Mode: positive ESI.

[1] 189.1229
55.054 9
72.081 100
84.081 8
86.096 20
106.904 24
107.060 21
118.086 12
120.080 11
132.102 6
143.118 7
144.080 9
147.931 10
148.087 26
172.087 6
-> C8H17N2O3+; most likely C8H16N2O3 as [M+H]+. No structure assigned. Retention time: 3.7 min.
Assigned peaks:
143.118 C7H15N2O+ loss of CH2O2
132.102 C6H14NO2+ loss of C2H3NO
118.086 C5H12NO2+ loss of C3H5NO
107.060 C6H7N2+ loss of C2H10O3
86.096 C5H12N+ loss of C3H5NO3
84.081 C5H10N+ loss of C3H7NO3
72.081 C4H10N+ loss of C4H7NO3
55.054 C4H7+ loss of C4H10N2O3

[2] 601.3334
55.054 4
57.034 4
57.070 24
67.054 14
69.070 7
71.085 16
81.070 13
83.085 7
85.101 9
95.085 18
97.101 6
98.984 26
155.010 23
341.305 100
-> [M+H]+ of LPI 18:0, C27H53O12P. Retention time: 3.6 min.
Assigned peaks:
341.305 C21H41O3+
155.010 C3H8O5P+
98.984 H4O4P+
97.101 C7H13+
95.085 C7H11+
85.101 C6H13+
83.085 C6H11+
81.070 C6H9+
71.085 C5H11+
69.070 C5H9+
67.054 C5H7+
57.070 C4H9+

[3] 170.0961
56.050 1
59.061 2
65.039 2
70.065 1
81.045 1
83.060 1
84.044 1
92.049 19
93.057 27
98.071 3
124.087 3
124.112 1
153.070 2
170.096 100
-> The ion is C12H12N+. Class: Benzene and substituted derivatives. Retention time: 3.7 min.
Assigned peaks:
170.096 C12H12N+ precursor
153.070 C12H9+ loss of NH3
93.057 C6H7N+•
92.049 C6H6N+ loss of C6H6
70.065 C4H8N+ loss of C8H4
65.039 C5H5+ loss of C7H7N
56.050 C3H6N+ loss of C9H6

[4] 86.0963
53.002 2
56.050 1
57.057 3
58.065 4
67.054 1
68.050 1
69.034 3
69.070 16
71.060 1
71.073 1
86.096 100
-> The ion is C5H12N+. May be an in-source fragment. Retention time: 3.7 min.
Assigned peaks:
86.096 C5H12N+ precursor
69.070 C5H9+ loss of NH3
58.065 C3H8N+ loss of C2H4
56.050 C3H6N+ loss of C2H6

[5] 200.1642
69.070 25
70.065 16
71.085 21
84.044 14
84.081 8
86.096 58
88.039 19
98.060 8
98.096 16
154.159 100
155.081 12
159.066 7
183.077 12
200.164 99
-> The ion is C11H22NO2+. Class: Carboxylic acids and derivatives. Retention time: 3.6 min.
Assigned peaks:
200.164 C11H22NO2+ precursor
154.159 C10H20N+ loss of CH2O2
98.096 C6H12N+ loss of C5H10O2
98.060 C5H8NO+ loss of C6H14O
88.039 C3H6NO2+ loss of C8H16
86.096 C5H12N+ loss of C6H10O2
84.081 C5H10N+ loss of C6H12O2
84.044 C4H6NO+ loss of C7H16O
71.085 C5H11+ loss of C6H11NO2
70.065 C4H8N+ loss of C7H14O2
69.070 C5H9+ loss of C6H13NO2

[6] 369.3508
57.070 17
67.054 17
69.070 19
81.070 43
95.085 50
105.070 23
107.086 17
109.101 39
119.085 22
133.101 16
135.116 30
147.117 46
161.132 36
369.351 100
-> The ion is C27H45+. Class: Steroids and steroid derivatives. Retention time: 3.7 min.
Assigned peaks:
369.351 C27H45+ precursor
161.132 C12H17+
147.117 C11H15+
135.116 C10H15+
133.101 C10H13+
119.085 C9H11+
109.101 C8H13+
107.086 C8H11+
105.070 C8H9+
95.085 C7H11+
81.070 C6H9+
69.070 C5H9+
67.054 C5H7+
57.070 C4H9+

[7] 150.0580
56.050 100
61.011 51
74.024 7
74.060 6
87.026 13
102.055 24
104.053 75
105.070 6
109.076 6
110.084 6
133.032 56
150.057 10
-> Level 2: Methionine | C5H11NO2S | [M+H]+ | C(CSC)C(N)C(=O)O. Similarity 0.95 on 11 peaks. Retention time: 3.7 min.
Assigned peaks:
150.057 C5H12NO2S+ precursor
133.032 C5H9O2S+ loss of NH3
104.053 C4H10NS+ loss of CH2O2
102.055 C4H8NO2+ loss of CH4S
87.026 C4H7S+ loss of CH5NO2
74.060 C3H8NO+ loss of C2H4OS
74.024 C2H4NO2+ loss of C3H8S
61.011 C2H5S+ loss of C3H7NO2
56.050 C3H6N+ loss of C2H6O2S

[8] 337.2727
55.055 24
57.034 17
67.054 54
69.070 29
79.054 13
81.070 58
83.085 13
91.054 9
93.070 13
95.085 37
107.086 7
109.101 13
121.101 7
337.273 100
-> The ion is C21H37O3+. Retention time: 3.7 min.
Assigned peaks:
337.273 C21H37O3+ precursor
121.101 C9H13+
109.101 C8H13+
107.086 C8H11+
95.085 C7H11+
93.070 C7H9+
91.054 C7H7+
83.085 C6H11+
81.070 C6H9+
79.054 C6H7+
69.070 C5H9+
67.054 C5H7+
57.034 C3H5O+
55.055 C4H7+

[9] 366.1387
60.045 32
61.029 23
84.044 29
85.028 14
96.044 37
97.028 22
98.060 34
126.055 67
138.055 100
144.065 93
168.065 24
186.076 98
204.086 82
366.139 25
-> The ion is C14H24NO10+. Class: Organooxygen compounds. Retention time: 3.7 min.
Assigned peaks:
366.139 C14H24NO10+ precursor
204.086 C8H14NO5+ loss of C6H10O5
186.076 C8H12NO4+ loss of C6H12O6
168.065 C8H10NO3+ loss of C6H14O7
144.065 C6H10NO3+
138.055 C7H8NO2+
126.055 C6H8NO2+
98.060 C5H8NO+
97.028 C5H5O2+
96.044 C5H6NO+
85.028 C4H5O2+
84.044 C4H6NO+
61.029 C2H5O2+
60.045 C2H6NO+

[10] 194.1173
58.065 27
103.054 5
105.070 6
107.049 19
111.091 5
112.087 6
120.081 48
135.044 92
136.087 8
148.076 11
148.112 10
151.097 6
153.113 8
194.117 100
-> The ion is C11H16NO2+. Retention time: 3.6 min.
Assigned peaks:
194.117 C11H16NO2+ precursor
148.112 C10H14N+ loss of CH2O2
148.076 C9H10NO+ loss of C2H6O
135.044 C8H7O2+ loss of C3H9N
120.081 C8H10N+ loss of C3H6O2
107.049 C7H7O+ loss of C4H9NO
105.070 C8H9+ loss of C3H7NO2
103.054 C8H7+ loss of C3H9NO2
58.065 C3H8N+ loss of C8H8O2

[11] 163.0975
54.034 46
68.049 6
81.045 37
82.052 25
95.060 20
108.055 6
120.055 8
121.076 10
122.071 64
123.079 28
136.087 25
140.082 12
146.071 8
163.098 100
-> The ion is C8H11N4+. Retention time: 3.7 min.
Assigned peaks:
163.098 C8H11N4+ precursor
146.071 C8H8N3+ loss of NH3
136.087 C7H10N3+ loss of HCN
123.079 C6H9N3+•
122.071 C6H8N3+ loss of C2H3N
121.076 C7H9N2+ loss of CH2N2
120.055 C6H6N3+ loss of C2H5N
108.055 C5H6N3+ loss of C3H5N
95.060 C5H7N2+ loss of C3H4N2
81.045 C4H5N2+ loss of C4H6N2
68.049 C4H6N+ loss of C4H5N3
54.034 C3H4N+ loss of C5H7N3

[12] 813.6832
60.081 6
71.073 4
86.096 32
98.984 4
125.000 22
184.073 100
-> Fragments are those of a sphingomyelin. Mass fits SM 42:2;O2, C47H93N2O6P, as [M+H]+. Retention time: 3.6 min.
Assigned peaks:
184.073 C5H15NO4P+
125.000 C2H6O4P+
86.096 C5H12N+
60.081 C3H10N+

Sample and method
Mass spectrometer: Q Exactive
Study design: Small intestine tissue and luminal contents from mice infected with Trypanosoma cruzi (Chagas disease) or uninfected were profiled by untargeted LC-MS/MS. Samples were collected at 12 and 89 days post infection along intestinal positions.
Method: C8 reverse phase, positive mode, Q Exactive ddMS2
Run type: blank
Project: Mice GIMap Small-Intestine Positive
Accession: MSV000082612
